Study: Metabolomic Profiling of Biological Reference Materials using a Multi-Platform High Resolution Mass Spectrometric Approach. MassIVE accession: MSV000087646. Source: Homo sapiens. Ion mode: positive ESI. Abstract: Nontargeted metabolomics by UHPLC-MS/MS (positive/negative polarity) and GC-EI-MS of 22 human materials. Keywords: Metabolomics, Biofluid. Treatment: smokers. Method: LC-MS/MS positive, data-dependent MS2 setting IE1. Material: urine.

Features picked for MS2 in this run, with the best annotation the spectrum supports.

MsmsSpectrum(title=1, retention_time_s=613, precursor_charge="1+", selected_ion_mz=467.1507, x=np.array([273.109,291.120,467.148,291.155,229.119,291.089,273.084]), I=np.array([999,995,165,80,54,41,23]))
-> Unknown.

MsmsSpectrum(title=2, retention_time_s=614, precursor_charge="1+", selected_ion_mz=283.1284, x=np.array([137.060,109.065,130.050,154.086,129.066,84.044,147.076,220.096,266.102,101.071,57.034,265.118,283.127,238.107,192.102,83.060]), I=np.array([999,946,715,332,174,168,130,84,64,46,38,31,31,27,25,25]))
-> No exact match. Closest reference: a known compound, CC=CC=CC(=O)NC(CCC(N)=O)C(=O)O ([M+H]+ 241.1183), shifted by +42.0106 (+C2H2O). So [M+H]+ of C13H18N2O5. The link is tentative.
Peak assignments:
- m/z 283.127 precursor
- m/z 266.102 C13H16NO5+ (loss of NH3)
- m/z 238.107 C12H16NO4+ (loss of CH3NO)
- m/z 154.086 C8H12NO2+
- m/z 147.076 C5H11N2O3+
- m/z 137.060 C8H9O2+
- m/z 130.050 C5H8NO3+
- m/z 129.066 C5H9N2O2+
- m/z 109.065 C7H9O+
- m/z 101.071 C4H9N2O+
- m/z 84.044 C4H6NO+
- m/z 83.060 C4H7N2+
- m/z 57.034 C3H5O+

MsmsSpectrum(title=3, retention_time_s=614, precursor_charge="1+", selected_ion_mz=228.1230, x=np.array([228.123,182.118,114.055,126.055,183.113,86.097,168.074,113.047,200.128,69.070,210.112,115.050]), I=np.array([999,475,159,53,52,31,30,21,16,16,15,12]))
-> Ion C11H18NO4+, likely [M+H]+ of C11H17NO4; structure open. Confidence 0.95.
Possible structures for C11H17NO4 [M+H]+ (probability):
- 2-(2,6-dioxopiperidin-1-yl)-4-methylpentanoic acid, CC(C)CC(C(=O)O)N1C(=O)CCCC1=O 0.14
- 2-(2,6-dioxopiperidin-1-yl)-3-methylpentanoic acid, CCC(C)C(C(=O)O)N1C(=O)CCCC1=O 0.14
- 2-(2,6-dioxopiperidin-1-yl)hexanoic acid, CCCCC(C(=O)O)N1C(=O)CCCC1=O 0.08
- not listed 0.64
Peak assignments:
- m/z 228.123 precursor
- m/z 182.118 C10H16NO2+ (loss of CH2O2)
- m/z 126.055 C6H8NO2+
- m/z 114.055 C5H8NO2+
- m/z 86.097 C5H12N+
